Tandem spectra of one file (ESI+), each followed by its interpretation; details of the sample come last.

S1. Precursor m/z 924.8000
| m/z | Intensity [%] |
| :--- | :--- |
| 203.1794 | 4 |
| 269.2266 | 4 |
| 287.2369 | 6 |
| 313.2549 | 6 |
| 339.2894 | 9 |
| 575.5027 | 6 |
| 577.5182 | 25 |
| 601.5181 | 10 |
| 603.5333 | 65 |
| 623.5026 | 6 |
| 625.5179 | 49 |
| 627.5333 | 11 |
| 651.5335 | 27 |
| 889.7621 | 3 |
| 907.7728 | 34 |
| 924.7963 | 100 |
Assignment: Peaks explained: 907.7728 C59H103O6+, 625.5179 C41H69O4+, 603.5333 C39H71O4+. Level 3: TG 56:6 | C59H102O6 | [M+NH4]+. Sum composition; the individual chains are not resolved. Elutes at 10.4 min.

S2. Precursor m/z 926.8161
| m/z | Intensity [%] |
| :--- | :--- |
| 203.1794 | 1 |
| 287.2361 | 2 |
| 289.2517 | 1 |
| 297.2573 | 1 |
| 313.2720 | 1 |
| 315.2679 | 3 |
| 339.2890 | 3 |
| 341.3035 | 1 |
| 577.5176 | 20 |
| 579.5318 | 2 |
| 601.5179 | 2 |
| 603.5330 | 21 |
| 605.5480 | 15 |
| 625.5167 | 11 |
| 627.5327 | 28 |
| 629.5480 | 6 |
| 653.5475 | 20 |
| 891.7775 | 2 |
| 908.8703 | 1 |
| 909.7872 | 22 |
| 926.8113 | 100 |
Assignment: Lipid: TG 56:5 (C59H104O6, [M+NH4]+). Sum composition; the individual chains are not resolved. Elutes at 10.6 min.

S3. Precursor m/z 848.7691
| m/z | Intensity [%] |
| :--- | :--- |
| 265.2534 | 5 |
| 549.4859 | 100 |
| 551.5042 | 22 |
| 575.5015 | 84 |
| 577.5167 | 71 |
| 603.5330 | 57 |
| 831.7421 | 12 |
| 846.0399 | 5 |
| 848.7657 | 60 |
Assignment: Main product ions: 575.5015 C37H67O4+, 549.4859 C35H65O4+. triacylglycerol; TG 50:2; C53H98O6; [M+NH4]+. Sum composition; the individual chains are not resolved. Elutes at 10.4 min.

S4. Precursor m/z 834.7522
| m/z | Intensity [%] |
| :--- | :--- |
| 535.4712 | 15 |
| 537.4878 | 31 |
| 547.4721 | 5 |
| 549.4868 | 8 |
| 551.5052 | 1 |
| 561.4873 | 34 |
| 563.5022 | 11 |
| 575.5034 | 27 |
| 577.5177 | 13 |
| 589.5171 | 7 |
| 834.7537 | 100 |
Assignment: Lipid: TG 49:2 (C52H96O6, [M+NH4]+). Only the total of carbons and double bonds is known. Elutes at 10.3 min.

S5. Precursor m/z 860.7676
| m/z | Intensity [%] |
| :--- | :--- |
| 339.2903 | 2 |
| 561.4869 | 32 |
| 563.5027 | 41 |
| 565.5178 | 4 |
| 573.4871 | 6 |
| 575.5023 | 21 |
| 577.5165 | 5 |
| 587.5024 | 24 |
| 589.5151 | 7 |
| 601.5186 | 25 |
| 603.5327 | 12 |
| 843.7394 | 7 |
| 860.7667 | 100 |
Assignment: Fragment formulas: 603.5327 C39H71O4+, 601.5186 C39H69O4+, 587.5024 C38H67O4+, 575.5023 C37H67O4+, 563.5027 C36H67O4+, 561.4869 C36H65O4+. triacylglycerol; TG 51:3; C54H98O6; [M+NH4]+. Elutes at 10.4 min.

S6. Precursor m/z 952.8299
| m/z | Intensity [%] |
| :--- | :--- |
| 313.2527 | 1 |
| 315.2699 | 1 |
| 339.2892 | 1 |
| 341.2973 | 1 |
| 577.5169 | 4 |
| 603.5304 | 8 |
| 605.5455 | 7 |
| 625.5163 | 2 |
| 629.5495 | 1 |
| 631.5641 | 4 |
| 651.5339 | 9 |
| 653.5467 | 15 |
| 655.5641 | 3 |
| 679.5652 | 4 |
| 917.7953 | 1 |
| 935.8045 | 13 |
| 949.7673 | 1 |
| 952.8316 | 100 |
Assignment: Fragment formulas: 935.8045 C61H107O6+, 651.5339 C43H71O4+. triacylglycerol; TG 58:6; C61H106O6; [M+NH4]+. Elutes at 10.6 min.

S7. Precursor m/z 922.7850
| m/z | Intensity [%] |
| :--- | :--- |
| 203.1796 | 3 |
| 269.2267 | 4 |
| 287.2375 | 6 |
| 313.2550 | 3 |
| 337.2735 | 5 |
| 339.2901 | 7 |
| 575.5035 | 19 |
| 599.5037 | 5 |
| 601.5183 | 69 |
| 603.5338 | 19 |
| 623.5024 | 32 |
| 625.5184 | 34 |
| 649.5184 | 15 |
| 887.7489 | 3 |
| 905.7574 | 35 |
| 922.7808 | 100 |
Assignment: Fragments: 905.7574 C59H101O6+, 625.5184 C41H69O4+, 623.5024 C41H67O4+, 601.5183 C39H69O4+. triacylglycerol; TG 56:7; C59H100O6; [M+NH4]+. Elutes at 10.3 min.

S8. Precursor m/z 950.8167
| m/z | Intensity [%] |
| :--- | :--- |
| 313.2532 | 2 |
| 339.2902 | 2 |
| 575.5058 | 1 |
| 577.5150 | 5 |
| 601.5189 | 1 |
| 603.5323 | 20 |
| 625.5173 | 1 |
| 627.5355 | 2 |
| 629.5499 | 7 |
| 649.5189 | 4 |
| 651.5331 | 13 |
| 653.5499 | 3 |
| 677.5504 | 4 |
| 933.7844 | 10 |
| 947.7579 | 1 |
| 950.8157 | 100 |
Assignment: Peaks explained: 651.5331 C43H71O4+, 649.5189 C43H69O4+, 629.5499 C41H73O4+, 603.5323 C39H71O4+. Composition C61H108NO6+; not identified further. Likely class: Glycerolipids. Elutes at 10.5 min.

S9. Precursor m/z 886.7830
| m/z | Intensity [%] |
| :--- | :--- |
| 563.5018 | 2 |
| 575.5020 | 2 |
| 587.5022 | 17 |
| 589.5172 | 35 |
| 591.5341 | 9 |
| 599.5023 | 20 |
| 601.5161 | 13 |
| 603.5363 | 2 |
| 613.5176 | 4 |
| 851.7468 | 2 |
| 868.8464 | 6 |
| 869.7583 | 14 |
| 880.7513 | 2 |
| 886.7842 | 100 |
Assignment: Main product ions: 599.5023 C39H67O4+, 589.5172 C38H69O4+. Level 3: TG 53:4 | C56H100O6 | [M+NH4]+. Elutes at 10.4 min.

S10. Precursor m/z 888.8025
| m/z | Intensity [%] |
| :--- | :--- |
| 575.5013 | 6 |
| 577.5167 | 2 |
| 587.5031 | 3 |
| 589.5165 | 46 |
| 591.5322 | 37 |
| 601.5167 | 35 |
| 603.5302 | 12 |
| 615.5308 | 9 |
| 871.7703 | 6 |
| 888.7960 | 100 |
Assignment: Assigned ions: 601.5167 C39H69O4+, 591.5322 C38H71O4+, 589.5165 C38H69O4+, 575.5013 C37H67O4+. [M+NH4]+ of TG 53:3, C56H102O6 (rule-based lipid annotation). Elutes at 10.6 min.

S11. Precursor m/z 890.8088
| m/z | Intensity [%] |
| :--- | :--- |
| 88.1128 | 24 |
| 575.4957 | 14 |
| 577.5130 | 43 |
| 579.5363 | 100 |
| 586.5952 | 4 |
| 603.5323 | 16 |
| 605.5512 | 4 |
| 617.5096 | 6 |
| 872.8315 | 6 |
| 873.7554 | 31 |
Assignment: Assigned ions: 603.5323 C39H71O4+, 579.5363 C37H71O4+. Composition C56H108NO6+; not identified further. Likely class: Glycerolipids. Elutes at 10.2 min.

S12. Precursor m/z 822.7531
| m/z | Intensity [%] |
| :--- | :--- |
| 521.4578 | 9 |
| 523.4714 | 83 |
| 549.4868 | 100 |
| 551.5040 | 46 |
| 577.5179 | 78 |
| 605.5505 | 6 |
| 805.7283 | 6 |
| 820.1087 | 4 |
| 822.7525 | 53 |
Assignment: Fragment formulas: 577.5179 C37H69O4+, 549.4868 C35H65O4+, 523.4714 C33H63O4+. [M+NH4]+ of TG 48:1, C51H96O6 (rule-based lipid annotation). Only the total of carbons and double bonds is known. Elutes at 10.4 min.

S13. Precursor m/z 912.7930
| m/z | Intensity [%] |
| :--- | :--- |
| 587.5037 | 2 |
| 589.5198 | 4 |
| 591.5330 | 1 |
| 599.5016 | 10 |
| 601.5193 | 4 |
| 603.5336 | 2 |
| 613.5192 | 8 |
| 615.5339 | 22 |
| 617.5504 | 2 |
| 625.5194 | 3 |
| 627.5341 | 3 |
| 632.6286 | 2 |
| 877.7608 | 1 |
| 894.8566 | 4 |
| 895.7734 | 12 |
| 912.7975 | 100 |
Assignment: Peaks explained: 895.7734 C58H103O6+, 615.5339 C40H71O4+, 613.5192 C40H69O4+, 599.5016 C39H67O4+. Ion C58H106NO6+, likely [M+NH4]+ of C58H102O6; structure open. Likely class: Glycerolipids. Elutes at 10.4 min.

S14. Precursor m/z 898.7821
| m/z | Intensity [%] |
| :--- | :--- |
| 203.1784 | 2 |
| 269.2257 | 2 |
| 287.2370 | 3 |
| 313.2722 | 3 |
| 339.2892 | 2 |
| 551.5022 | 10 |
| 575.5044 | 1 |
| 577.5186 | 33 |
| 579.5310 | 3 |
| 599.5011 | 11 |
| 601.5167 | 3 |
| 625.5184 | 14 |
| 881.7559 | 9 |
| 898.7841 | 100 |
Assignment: Fragment formulas: 625.5184 C41H69O4+, 599.5011 C39H67O4+, 577.5186 C37H69O4+. [M+NH4]+ of TG 54:5, C57H100O6 (rule-based lipid annotation). Sum composition; the individual chains are not resolved. Elutes at 10.5 min.

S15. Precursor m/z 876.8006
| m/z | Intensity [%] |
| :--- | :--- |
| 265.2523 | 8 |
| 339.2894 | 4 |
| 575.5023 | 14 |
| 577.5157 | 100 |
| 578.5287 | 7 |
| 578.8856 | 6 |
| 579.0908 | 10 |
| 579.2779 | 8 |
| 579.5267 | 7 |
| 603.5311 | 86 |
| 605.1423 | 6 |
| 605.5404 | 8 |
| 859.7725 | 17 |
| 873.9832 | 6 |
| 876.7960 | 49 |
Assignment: Fragment formulas: 859.7725 C55H103O6+, 575.5023 C37H67O4+, 339.2894 C21H39O3+, 265.2523 C18H33O+. triacylglycerol; TG 52:2; C55H102O6; [M+NH4]+. Elutes at 10.6 min.

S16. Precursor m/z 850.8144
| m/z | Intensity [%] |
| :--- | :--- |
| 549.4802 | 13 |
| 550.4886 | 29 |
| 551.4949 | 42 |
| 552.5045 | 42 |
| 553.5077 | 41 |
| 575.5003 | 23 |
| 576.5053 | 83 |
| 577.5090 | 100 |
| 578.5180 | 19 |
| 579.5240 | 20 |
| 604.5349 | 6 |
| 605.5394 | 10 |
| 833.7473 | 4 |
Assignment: No annotation. Elutes at 10.4 min.

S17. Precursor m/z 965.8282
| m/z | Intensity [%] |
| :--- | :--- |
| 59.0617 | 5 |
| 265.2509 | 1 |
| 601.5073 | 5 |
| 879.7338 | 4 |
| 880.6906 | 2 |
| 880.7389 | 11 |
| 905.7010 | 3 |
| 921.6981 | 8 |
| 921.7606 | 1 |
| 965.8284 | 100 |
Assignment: Composition C61H109N2O6+; not identified further. Another ion of the same compound would help confirm this. Elutes at 10.5 min.

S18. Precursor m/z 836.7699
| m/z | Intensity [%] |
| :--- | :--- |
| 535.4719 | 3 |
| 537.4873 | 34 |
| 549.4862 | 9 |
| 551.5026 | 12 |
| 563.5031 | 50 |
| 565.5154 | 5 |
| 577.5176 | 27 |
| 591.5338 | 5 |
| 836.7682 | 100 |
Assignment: Fragments: 577.5176 C37H69O4+, 563.5031 C36H67O4+, 537.4873 C34H65O4+. triacylglycerol; TG 49:1; C52H98O6; [M+NH4]+. Elutes at 10.5 min.

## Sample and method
Run type: pooled QC
Method: positive mode
Data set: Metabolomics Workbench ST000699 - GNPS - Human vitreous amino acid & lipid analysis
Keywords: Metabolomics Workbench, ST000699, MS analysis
